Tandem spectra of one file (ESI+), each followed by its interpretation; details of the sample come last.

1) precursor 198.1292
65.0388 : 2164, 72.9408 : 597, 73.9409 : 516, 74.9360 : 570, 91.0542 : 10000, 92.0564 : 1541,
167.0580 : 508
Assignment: Ion formula C14H16N+; adduct and structure open. Elutes at 215 s.
Peaks:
  m/z 91.0542 C7H7+
  m/z 65.0388 C5H5+

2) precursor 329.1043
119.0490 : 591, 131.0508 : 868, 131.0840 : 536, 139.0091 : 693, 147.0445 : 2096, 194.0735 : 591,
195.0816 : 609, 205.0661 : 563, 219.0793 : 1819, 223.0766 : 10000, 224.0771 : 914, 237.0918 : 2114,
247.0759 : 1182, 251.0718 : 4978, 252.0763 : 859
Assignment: Ion C18H17O6+, likely [M+H]+ of C18H16O6; structure open. Elutes at 244 s.
Peaks:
  m/z 251.0718 C16H11O3+
  m/z 247.0759 C17H11O2+
  m/z 237.0918 C16H13O2+
  m/z 223.0766 C15H11O2+
  m/z 219.0793 C16H11O+
  m/z 205.0661 C15H9O+
  m/z 195.0816 C14H11O+
  m/z 147.0445 C9H7O2+
  m/z 131.0840 C10H11+
  m/z 131.0508 C9H7O+
  m/z 119.0490 C8H7O+

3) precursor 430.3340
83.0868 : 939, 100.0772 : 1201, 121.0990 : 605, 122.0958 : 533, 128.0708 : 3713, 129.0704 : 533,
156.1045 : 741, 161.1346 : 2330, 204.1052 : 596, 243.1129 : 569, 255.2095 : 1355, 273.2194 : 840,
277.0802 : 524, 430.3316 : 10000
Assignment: Ion formula C27H44NO3+; adduct and structure open. Elutes at 270 s.
Peaks:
  m/z 430.3316 precursor
  m/z 273.2194 C19H29O+
  m/z 255.2095 C19H27+
  m/z 129.0704 C10H9+
  m/z 128.0708 C6H10NO2+
  m/z 122.0958 C8H12N+
  m/z 100.0772 C5H10NO+
  m/z 83.0868 C6H11+

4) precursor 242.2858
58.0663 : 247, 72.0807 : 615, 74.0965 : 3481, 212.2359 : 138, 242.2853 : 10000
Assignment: Ion formula C16H36N+; adduct and structure open. Likely class: Organonitrogen compounds. Elutes at 362 s.
Peaks:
  m/z 242.2853 precursor
  m/z 74.0965 C4H12N+
  m/z 72.0807 C4H10N+
  m/z 58.0663 C3H8N+

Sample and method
Organism: Homo sapiens
Mass spectrometer: maXis
Preparation in this study: Stool extracted overnight at 4 C in 70% methanol with sulfamethoxazole standard, diluted 1:4; Kinetex C18 UPLC, Bruker maxis qTOF, positive mode, data-dependent MS2.
Material: feces
Clinical group: healthy
Study: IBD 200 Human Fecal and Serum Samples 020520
Tags: human, fecal, IBD
